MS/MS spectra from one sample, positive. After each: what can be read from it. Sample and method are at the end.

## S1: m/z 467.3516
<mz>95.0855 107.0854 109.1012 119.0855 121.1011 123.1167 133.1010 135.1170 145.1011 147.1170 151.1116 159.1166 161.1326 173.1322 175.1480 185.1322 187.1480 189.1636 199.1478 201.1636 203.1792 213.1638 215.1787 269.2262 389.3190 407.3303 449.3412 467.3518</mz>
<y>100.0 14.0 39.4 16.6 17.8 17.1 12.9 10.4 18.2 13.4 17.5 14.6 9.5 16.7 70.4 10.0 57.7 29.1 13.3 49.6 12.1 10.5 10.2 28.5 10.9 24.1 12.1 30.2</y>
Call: Level 3: related to the [M+H-H2O]+ ion of methyl betulonate, C=C(C)C1CCC2(C(=O)OC)CCC3(C)C(CCC4C5(C)CCC(=O)C(C)(C)C5CCC43C)C12, with +O (+15.9949 Da). That gives C31H47O3+. Most simply an extra oxygen (hydroxylated or oxidized form), position undetermined. The link is tentative. Observed at 8.6 min.
Peak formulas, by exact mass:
  467.3518: precursor
  407.3303: C29H43O+ (loss of C2H4O2)
  215.1787: C16H23+
  213.1638: C16H21+
  203.1792: C15H23+
  201.1636: C15H21+
  199.1478: C15H19+
  189.1636: C14H21+
  187.1480: C14H19+
  185.1322: C14H17+
  175.1480: C13H19+
  173.1322: C13H17+
  161.1326: C12H17+
  159.1166: C12H15+
  151.1116: C10H15O+
  147.1170: C11H15+
  145.1011: C11H13+
  135.1170: C10H15+
  133.1010: C10H13+
  123.1167: C9H15+
  121.1011: C9H13+
  119.0855: C9H11+
  109.1012: C8H13+
  107.0854: C8H11+
  95.0855: C7H11+

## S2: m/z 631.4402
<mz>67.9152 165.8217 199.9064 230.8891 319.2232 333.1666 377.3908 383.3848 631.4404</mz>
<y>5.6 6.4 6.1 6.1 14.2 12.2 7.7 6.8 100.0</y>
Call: Not annotated. Observed at 8.2 min.

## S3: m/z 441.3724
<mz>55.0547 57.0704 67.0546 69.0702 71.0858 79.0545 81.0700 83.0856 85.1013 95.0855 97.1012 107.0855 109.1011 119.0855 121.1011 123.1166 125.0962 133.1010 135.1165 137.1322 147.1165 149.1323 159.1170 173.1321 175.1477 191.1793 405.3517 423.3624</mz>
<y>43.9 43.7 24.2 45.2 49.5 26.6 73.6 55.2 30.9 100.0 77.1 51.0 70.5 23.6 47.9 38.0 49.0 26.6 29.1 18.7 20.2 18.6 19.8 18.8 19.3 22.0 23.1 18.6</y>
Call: Not annotated. Observed at 8.2 min.

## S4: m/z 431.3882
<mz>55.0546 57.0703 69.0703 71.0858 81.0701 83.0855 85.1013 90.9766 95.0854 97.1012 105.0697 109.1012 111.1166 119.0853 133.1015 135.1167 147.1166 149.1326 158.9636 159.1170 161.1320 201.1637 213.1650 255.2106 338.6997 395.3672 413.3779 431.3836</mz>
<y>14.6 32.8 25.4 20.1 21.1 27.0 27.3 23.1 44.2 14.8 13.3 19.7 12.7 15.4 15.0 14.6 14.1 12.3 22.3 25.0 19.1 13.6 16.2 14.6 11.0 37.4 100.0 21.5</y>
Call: Likely formula C29H50O2 ([M+H]+, ion C29H51O2+). Class: Steroids and steroid derivatives. Observed at 8.6 min.
Peak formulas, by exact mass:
  431.3836: precursor
  413.3779: C29H49O+ (loss of H2O)
  395.3672: C29H47+ (loss of 2 H2O)
  201.1637: C15H21+
  161.1320: C12H17+
  159.1170: C12H15+
  149.1326: C11H17+
  147.1166: C11H15+
  135.1167: C10H15+
  133.1015: C10H13+
  119.0853: C9H11+
  111.1166: C8H15+
  109.1012: C8H13+
  105.0697: C8H9+
  97.1012: C7H13+
  95.0854: C7H11+
  85.1013: C6H13+
  83.0855: C6H11+
  81.0701: C6H9+
  71.0858: C5H11+
  69.0703: C5H9+
  57.0703: C4H9+
  55.0546: C4H7+
Candidates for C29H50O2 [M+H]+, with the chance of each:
  Stigmast-4-ene-3,6-diol, CCC(CCC(C)C1CCC2C3CC(O)C4=CC(O)CCC4(C)C3CCC12C)C(C)C: 0.19
  CCC(CCC(C)C1CCC2C3CC4OC45CC(O)CCC5(C)C3CCC12C)C(C)C: 0.04
  24-Ethylcholest-14-ene-3,16-diol, CCC(CCC(C)C1C(O)C=C2C3CCC4CC(O)CCC4(C)C3CCC21C)C(C)C: 0.04
  none of these: 0.73

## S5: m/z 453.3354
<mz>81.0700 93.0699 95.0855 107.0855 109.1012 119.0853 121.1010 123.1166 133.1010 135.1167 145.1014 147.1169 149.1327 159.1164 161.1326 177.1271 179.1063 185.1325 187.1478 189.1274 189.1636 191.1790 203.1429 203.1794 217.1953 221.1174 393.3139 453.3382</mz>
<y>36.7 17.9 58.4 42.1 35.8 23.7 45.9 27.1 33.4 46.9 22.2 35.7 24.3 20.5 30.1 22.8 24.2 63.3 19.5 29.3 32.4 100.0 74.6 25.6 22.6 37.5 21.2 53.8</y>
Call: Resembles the [M+H-H2O]+ spectrum of Ursolic acid (CC1CCC2(C(=O)O)CCC3(C)C(=CCC4C5(C)CCC(O)C(C)(C)C5CCC43C)C2C1C, m/z 439.3571); the precursor differs by +O -H2. Ion formula C30H45O3+. Treat the relationship as a lead only. Observed at 8.2 min.
Peak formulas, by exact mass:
  453.3382: precursor
  217.1953: C16H25+
  203.1794: C15H23+
  203.1429: C14H19O+
  191.1790: C14H23+
  189.1636: C14H21+
  189.1274: C13H17O+
  187.1478: C14H19+
  177.1271: C12H17O+
  161.1326: C12H17+
  159.1164: C12H15+
  149.1327: C11H17+
  147.1169: C11H15+
  145.1014: C11H13+
  135.1167: C10H15+
  133.1010: C10H13+
  123.1166: C9H15+
  121.1010: C9H13+
  119.0853: C9H11+
  109.1012: C8H13+
  107.0855: C8H11+
  95.0855: C7H11+
  93.0699: C7H9+
  81.0700: C6H9+

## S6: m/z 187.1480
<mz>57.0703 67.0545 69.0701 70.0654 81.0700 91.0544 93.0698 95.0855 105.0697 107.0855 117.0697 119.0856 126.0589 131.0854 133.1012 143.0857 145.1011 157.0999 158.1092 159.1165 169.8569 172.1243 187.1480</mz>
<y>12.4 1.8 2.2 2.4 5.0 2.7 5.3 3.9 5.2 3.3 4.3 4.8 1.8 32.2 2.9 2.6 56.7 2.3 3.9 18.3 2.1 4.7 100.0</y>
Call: The ion is C14H19+. Observed at 8.2 min.
Peak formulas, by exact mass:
  187.1480: precursor
  159.1165: C12H15+ (loss of C2H4)
  145.1011: C11H13+ (loss of C3H6)
  143.0857: C11H11+ (loss of C3H8)
  133.1012: C10H13+ (loss of C4H6)
  131.0854: C10H11+ (loss of C4H8)
  119.0856: C9H11+ (loss of C5H8)
  117.0697: C9H9+ (loss of C5H10)
  107.0855: C8H11+ (loss of C6H8)
  105.0697: C8H9+ (loss of C6H10)
  95.0855: C7H11+ (loss of C7H8)
  93.0698: C7H9+ (loss of C7H10)
  91.0544: C7H7+ (loss of C7H12)
  81.0700: C6H9+
  57.0703: C4H9+

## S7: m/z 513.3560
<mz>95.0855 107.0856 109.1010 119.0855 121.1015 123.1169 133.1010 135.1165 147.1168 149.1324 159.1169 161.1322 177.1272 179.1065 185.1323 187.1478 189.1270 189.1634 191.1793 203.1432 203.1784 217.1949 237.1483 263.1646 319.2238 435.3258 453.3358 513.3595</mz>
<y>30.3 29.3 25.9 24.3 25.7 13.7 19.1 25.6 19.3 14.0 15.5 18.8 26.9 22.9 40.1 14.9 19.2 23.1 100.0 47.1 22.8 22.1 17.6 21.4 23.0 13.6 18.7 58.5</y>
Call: Formula only (level 4): ion C32H49O5+; adduct uncertain. Observed at 8.3 min.
Peak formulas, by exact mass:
  513.3595: precursor
  453.3358: C30H45O3+ (loss of C2H4O2)
  435.3258: C30H43O2+ (loss of C2H6O3)
  263.1646: C16H23O3+
  237.1483: C14H21O3+
  217.1949: C16H25+
  203.1784: C15H23+
  203.1432: C14H19O+
  191.1793: C14H23+
  189.1634: C14H21+
  189.1270: C13H17O+
  187.1478: C14H19+
  185.1323: C14H17+
  179.1065: C11H15O2+
  177.1272: C12H17O+
  161.1322: C12H17+
  159.1169: C12H15+
  149.1324: C11H17+
  147.1168: C11H15+
  135.1165: C10H15+
  133.1010: C10H13+
  123.1169: C9H15+
  121.1015: C9H13+
  119.0855: C9H11+
  109.1010: C8H13+
  107.0856: C8H11+
  95.0855: C7H11+

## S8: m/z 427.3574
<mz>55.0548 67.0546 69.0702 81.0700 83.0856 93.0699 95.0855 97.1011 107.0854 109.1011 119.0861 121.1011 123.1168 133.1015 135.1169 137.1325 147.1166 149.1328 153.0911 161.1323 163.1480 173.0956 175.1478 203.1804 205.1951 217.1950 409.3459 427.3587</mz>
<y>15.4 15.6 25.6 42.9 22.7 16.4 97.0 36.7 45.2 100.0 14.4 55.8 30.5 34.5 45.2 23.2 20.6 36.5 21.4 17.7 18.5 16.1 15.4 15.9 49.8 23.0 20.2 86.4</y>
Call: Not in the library, but it fragments like 17(21)-Hopen-6-one (CC(C)C1=C2CCC3(C)C(CCC4C5(C)CCCC(C)(C)C5C(=O)CC43C)C2(C)CC1) offset by +1.9793 = +O -CH2. Likely C29H46O2, observed as [M+H]+. Treat the relationship as a lead only. Observed at 8.7 min.
Peak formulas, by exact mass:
  427.3587: precursor
  409.3459: C29H45O+ (loss of H2O)
  217.1950: C16H25+
  205.1951: C15H25+
  203.1804: C15H23+
  175.1478: C13H19+
  163.1480: C12H19+
  161.1323: C12H17+
  149.1328: C11H17+
  147.1166: C11H15+
  137.1325: C10H17+
  135.1169: C10H15+
  133.1015: C10H13+
  123.1168: C9H15+
  121.1011: C9H13+
  119.0861: C9H11+
  109.1011: C8H13+
  107.0854: C8H11+
  97.1011: C7H13+
  95.0855: C7H11+
  93.0699: C7H9+
  83.0856: C6H11+
  81.0700: C6H9+
  69.0702: C5H9+
  67.0546: C5H7+
  55.0548: C4H7+

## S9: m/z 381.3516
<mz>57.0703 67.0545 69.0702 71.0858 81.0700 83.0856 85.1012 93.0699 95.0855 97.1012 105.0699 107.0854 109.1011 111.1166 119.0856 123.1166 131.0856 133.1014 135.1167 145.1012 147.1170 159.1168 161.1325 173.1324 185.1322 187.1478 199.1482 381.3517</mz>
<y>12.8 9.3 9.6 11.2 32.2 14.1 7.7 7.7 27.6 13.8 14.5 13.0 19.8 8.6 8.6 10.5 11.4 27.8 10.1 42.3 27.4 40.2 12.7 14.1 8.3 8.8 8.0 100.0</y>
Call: The ion is C28H45+. Class: Steroids and steroid derivatives. Observed at 8.9 min.
Peak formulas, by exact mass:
  381.3517: precursor
  199.1482: C15H19+
  187.1478: C14H19+
  185.1322: C14H17+
  173.1324: C13H17+
  161.1325: C12H17+
  159.1168: C12H15+
  147.1170: C11H15+
  145.1012: C11H13+
  135.1167: C10H15+
  133.1014: C10H13+
  131.0856: C10H11+
  123.1166: C9H15+
  119.0856: C9H11+
  111.1166: C8H15+
  109.1011: C8H13+
  107.0854: C8H11+
  105.0699: C8H9+
  97.1012: C7H13+
  95.0855: C7H11+
  93.0699: C7H9+
  85.1012: C6H13+
  83.0856: C6H11+
  81.0700: C6H9+
  71.0858: C5H11+
  69.0702: C5H9+
  67.0545: C5H7+
  57.0703: C4H9+

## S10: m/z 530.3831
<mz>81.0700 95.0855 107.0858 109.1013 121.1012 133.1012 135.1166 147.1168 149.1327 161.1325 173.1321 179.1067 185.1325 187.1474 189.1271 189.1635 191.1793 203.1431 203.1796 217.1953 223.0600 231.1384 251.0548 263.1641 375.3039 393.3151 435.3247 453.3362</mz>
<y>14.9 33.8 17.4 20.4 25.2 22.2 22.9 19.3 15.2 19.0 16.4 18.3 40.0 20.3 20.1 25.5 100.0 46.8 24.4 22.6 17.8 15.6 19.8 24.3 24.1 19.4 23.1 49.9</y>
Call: Likely formula C32H48O5 ([M+NH4]+, ion C32H52NO5+). Observed at 8.3 min.
Peak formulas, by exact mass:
  453.3362: C30H45O3+ (loss of C2H7NO2)
  435.3247: C30H43O2+ (loss of C2H9NO3)
  393.3151: C28H41O+
  263.1641: C16H23O3+
  231.1384: C15H19O2+
  223.0600: C11H11O5+
  217.1953: C16H25+
  203.1796: C15H23+
  203.1431: C14H19O+
  191.1793: C14H23+
  189.1635: C14H21+
  189.1271: C13H17O+
  187.1474: C14H19+
  185.1325: C14H17+
  179.1067: C11H15O2+
  173.1321: C13H17+
  161.1325: C12H17+
  149.1327: C11H17+
  147.1168: C11H15+
  135.1166: C10H15+
  133.1012: C10H13+
  121.1012: C9H13+
  109.1013: C8H13+
  107.0858: C8H11+
  95.0855: C7H11+
  81.0700: C6H9+

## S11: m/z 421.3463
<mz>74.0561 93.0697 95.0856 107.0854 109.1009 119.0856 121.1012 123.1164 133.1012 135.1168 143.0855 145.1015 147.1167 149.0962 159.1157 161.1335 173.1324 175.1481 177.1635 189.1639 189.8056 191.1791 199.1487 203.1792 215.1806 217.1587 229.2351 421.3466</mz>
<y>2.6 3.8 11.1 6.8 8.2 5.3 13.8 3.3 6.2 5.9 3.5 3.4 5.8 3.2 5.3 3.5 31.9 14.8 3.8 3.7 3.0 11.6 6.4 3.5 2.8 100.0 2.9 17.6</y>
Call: The ion is C30H45O+. Class: Prenol lipids. Observed at 9.4 min.
Peak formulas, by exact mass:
  421.3466: precursor
  217.1587: C15H21O+
  199.1487: C15H19+
  191.1791: C14H23+
  175.1481: C13H19+
  173.1324: C13H17+
  147.1167: C11H15+
  135.1168: C10H15+
  133.1012: C10H13+
  121.1012: C9H13+
  119.0856: C9H11+
  109.1009: C8H13+
  107.0854: C8H11+
  95.0856: C7H11+

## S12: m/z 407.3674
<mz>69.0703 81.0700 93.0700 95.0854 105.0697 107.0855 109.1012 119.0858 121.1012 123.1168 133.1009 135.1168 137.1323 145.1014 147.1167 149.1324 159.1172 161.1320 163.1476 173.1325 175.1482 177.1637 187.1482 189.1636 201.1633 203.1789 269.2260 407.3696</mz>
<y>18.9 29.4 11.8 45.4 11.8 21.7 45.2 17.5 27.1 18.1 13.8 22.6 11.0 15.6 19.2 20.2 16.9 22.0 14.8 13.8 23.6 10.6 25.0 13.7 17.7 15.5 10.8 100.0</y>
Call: Unknown. Observed at 8.6 min.

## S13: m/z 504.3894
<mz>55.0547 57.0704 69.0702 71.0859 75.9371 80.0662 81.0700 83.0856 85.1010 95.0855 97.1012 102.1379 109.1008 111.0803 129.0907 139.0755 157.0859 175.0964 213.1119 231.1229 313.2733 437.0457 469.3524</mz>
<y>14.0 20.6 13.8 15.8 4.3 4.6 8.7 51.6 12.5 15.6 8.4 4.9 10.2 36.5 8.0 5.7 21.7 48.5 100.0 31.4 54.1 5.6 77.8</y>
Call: Likely formula C27H50O7 ([M+NH4]+, ion C27H54NO7+). Class: Glycerolipids. Observed at 8.3 min.
Peak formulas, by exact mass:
  469.3524: C27H49O6+ (loss of H2O + NH3)
  313.2733: C19H37O3+
  231.1229: C11H19O5+
  213.1119: C11H17O4+
  175.0964: C8H15O4+
  157.0859: C8H13O3+
  139.0755: C8H11O2+
  129.0907: C7H13O2+
  111.0803: C7H11O+
  109.1008: C8H13+
  97.1012: C7H13+
  95.0855: C7H11+
  85.1010: C6H13+
  83.0856: C6H11+
  81.0700: C6H9+
  71.0859: C5H11+
  69.0702: C5H9+
  57.0704: C4H9+
  55.0547: C4H7+

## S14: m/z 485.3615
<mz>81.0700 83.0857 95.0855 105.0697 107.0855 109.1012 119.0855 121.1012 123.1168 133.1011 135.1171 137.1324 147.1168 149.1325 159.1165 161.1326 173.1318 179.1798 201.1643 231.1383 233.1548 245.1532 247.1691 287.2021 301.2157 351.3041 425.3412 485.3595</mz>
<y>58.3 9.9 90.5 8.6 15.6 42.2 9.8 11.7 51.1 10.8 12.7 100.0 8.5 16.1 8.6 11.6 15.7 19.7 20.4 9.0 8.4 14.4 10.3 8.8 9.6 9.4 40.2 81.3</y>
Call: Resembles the [M+H-H2O]+ spectrum of Betulinic Acid (C=C(C)C1CCC2(C(=O)O)CCC3(C)C(CCC4C5(C)CCC(O)C(C)(C)C5CCC43C)C12, m/z 439.3571); the precursor differs by +CH2O2. That gives C31H49O4+. The scaffold is a hypothesis. Observed at 8.2 min.
Peak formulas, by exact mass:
  485.3595: precursor
  301.2157: C20H29O2+
  247.1691: C16H23O2+
  245.1532: C16H21O2+
  231.1383: C15H19O2+
  201.1643: C15H21+
  179.1798: C13H23+
  173.1318: C13H17+
  161.1326: C12H17+
  159.1165: C12H15+
  149.1325: C11H17+
  147.1168: C11H15+
  137.1324: C10H17+
  135.1171: C10H15+
  133.1011: C10H13+
  123.1168: C9H15+
  121.1012: C9H13+
  119.0855: C9H11+
  109.1012: C8H13+
  107.0855: C8H11+
  105.0697: C8H9+
  95.0855: C7H11+
  83.0857: C6H11+
  81.0700: C6H9+

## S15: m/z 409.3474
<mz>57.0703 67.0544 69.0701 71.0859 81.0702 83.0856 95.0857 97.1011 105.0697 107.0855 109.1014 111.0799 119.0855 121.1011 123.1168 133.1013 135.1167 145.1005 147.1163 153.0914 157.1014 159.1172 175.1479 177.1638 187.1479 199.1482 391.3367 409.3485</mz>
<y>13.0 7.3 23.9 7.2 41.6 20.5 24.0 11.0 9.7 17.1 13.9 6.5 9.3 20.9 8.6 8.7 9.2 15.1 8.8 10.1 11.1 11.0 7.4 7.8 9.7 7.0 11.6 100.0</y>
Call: The ion is C29H45O+. Observed at 8.5 min.
Peak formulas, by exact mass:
  409.3485: precursor
  391.3367: C29H43+ (loss of H2O)
  199.1482: C15H19+
  187.1479: C14H19+
  177.1638: C13H21+
  175.1479: C13H19+
  159.1172: C12H15+
  157.1014: C12H13+
  147.1163: C11H15+
  145.1005: C11H13+
  135.1167: C10H15+
  133.1013: C10H13+
  123.1168: C9H15+
  121.1011: C9H13+
  119.0855: C9H11+
  111.0799: C7H11O+
  109.1014: C8H13+
  107.0855: C8H11+
  105.0697: C8H9+
  97.1011: C7H13+
  95.0857: C7H11+
  83.0856: C6H11+
  81.0702: C6H9+
  71.0859: C5H11+
  69.0701: C5H9+
  67.0544: C5H7+
  57.0703: C4H9+

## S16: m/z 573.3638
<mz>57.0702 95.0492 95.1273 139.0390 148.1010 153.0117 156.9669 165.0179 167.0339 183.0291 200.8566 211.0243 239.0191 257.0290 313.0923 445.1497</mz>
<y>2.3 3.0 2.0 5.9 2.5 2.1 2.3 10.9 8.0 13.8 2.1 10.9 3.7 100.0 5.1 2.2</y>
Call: Not annotated. Observed at 8.6 min.

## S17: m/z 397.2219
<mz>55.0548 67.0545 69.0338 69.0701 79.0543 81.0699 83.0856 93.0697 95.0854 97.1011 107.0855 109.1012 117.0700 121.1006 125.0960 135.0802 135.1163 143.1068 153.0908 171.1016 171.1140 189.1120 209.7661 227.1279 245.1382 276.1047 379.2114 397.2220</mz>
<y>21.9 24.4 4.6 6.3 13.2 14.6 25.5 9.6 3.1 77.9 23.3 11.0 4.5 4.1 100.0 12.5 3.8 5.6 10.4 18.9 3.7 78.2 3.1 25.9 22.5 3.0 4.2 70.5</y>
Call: The ion is C21H33O7+. This ion alone may not settle the call. Observed at 8.9 min.
Peak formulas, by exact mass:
  397.2220: precursor
  379.2114: C21H31O6+ (loss of H2O)
  245.1382: C12H21O5+
  227.1279: C12H19O4+
  189.1120: C9H17O4+
  171.1016: C9H15O3+
  153.0908: C9H13O2+
  143.1068: C8H15O2+
  135.0802: C9H11O+
  125.0960: C8H13O+
  121.1006: C9H13+
  117.0700: C9H9+
  109.1012: C8H13+
  107.0855: C8H11+
  97.1011: C7H13+
  93.0697: C7H9+
  83.0856: C6H11+
  81.0699: C6H9+
  79.0543: C6H7+
  69.0701: C5H9+
  69.0338: C4H5O+
  67.0545: C5H7+
  55.0548: C4H7+

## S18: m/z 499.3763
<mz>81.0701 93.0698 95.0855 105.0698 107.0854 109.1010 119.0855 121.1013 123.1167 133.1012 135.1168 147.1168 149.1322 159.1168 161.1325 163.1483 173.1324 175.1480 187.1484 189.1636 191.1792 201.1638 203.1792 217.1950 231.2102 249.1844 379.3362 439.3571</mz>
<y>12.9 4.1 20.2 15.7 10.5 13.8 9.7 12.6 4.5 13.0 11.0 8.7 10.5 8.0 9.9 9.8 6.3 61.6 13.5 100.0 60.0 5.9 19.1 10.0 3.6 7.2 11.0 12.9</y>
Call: The ion is C32H51O4+. Class: Prenol lipids. Observed at 8.2 min.
Peak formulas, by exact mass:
  439.3571: C30H47O2+ (loss of C2H4O2)
  379.3362: C28H43+
  249.1844: C16H25O2+
  217.1950: C16H25+
  203.1792: C15H23+
  201.1638: C15H21+
  191.1792: C14H23+
  189.1636: C14H21+
  187.1484: C14H19+
  175.1480: C13H19+
  173.1324: C13H17+
  163.1483: C12H19+
  161.1325: C12H17+
  159.1168: C12H15+
  149.1322: C11H17+
  147.1168: C11H15+
  135.1168: C10H15+
  133.1012: C10H13+
  123.1167: C9H15+
  121.1013: C9H13+
  119.0855: C9H11+
  109.1010: C8H13+
  107.0854: C8H11+
  105.0698: C8H9+
  95.0855: C7H11+
  93.0698: C7H9+
  81.0701: C6H9+

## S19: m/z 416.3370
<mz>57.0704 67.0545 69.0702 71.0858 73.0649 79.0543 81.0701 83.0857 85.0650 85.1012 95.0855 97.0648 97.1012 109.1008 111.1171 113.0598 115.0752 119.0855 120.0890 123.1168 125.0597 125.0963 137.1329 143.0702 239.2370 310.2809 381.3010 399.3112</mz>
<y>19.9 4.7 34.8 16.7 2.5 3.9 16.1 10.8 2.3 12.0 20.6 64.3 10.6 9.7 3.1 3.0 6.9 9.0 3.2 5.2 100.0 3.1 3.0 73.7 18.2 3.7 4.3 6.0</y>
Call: The ion is C23H46NO5+. Class: Fatty Acyls. Observed at 8.4 min.
Peak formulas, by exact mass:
  399.3112: C23H43O5+ (loss of NH3)
  381.3010: C23H41O4+ (loss of H2O + NH3)
  239.2370: C16H31O+
  143.0702: C7H11O3+
  125.0597: C7H9O2+
  123.1168: C9H15+
  119.0855: C9H11+
  115.0752: C6H11O2+
  109.1008: C8H13+
  97.1012: C7H13+
  97.0648: C6H9O+
  95.0855: C7H11+
  85.1012: C6H13+
  83.0857: C6H11+
  81.0701: C6H9+
  71.0858: C5H11+
  69.0702: C5H9+
  67.0545: C5H7+
  57.0704: C4H9+

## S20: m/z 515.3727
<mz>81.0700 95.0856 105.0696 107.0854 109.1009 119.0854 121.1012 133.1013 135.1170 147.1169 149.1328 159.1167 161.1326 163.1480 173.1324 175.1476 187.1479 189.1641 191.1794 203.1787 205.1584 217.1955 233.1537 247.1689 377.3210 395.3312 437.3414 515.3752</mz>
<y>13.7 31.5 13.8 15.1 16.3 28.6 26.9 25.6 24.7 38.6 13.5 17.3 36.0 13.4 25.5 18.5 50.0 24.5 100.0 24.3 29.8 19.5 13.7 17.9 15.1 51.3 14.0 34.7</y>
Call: The ion is C32H51O5+. Observed at 8.6 min.
Peak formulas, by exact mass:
  515.3752: precursor
  437.3414: C30H45O2+ (loss of C2H6O3)
  395.3312: C28H43O+
  377.3210: C28H41+
  247.1689: C16H23O2+
  233.1537: C15H21O2+
  217.1955: C16H25+
  205.1584: C14H21O+
  203.1787: C15H23+
  191.1794: C14H23+
  189.1641: C14H21+
  187.1479: C14H19+
  175.1476: C13H19+
  173.1324: C13H17+
  163.1480: C12H19+
  161.1326: C12H17+
  159.1167: C12H15+
  149.1328: C11H17+
  147.1169: C11H15+
  135.1170: C10H15+
  133.1013: C10H13+
  121.1012: C9H13+
  119.0854: C9H11+
  109.1009: C8H13+
  107.0854: C8H11+
  105.0696: C8H9+
  95.0856: C7H11+
  81.0700: C6H9+

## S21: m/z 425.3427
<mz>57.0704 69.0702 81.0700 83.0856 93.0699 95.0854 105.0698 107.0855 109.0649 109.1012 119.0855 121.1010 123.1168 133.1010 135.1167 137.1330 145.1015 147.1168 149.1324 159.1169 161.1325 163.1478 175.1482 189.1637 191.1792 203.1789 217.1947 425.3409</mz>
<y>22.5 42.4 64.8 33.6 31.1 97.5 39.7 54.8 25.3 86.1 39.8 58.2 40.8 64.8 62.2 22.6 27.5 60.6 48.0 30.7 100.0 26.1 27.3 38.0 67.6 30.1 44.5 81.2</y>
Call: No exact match. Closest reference: Katonic acid methyl ester, COC(=O)C1(C)CCC2(C)CCC3(C)C(=CCC4C5(C)CCC(O)C(C)(C)C5CCC43C)C2C1 ([M+H-H2O]+ 453.3727), shifted by -28.0313 (-C2H4). Ion formula C29H45O2+. The link is tentative. Observed at 8.3 min.
Peak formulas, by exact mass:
  425.3409: precursor
  217.1947: C16H25+
  203.1789: C15H23+
  191.1792: C14H23+
  189.1637: C14H21+
  175.1482: C13H19+
  163.1478: C12H19+
  161.1325: C12H17+
  159.1169: C12H15+
  149.1324: C11H17+
  147.1168: C11H15+
  145.1015: C11H13+
  137.1330: C10H17+
  135.1167: C10H15+
  133.1010: C10H13+
  123.1168: C9H15+
  121.1010: C9H13+
  119.0855: C9H11+
  109.1012: C8H13+
  107.0855: C8H11+
  105.0698: C8H9+
  95.0854: C7H11+
  93.0699: C7H9+
  83.0856: C6H11+
  81.0700: C6H9+
  69.0702: C5H9+
  57.0704: C4H9+

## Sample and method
Source given for the study: environmental samples
Instrument: Q Exactive
This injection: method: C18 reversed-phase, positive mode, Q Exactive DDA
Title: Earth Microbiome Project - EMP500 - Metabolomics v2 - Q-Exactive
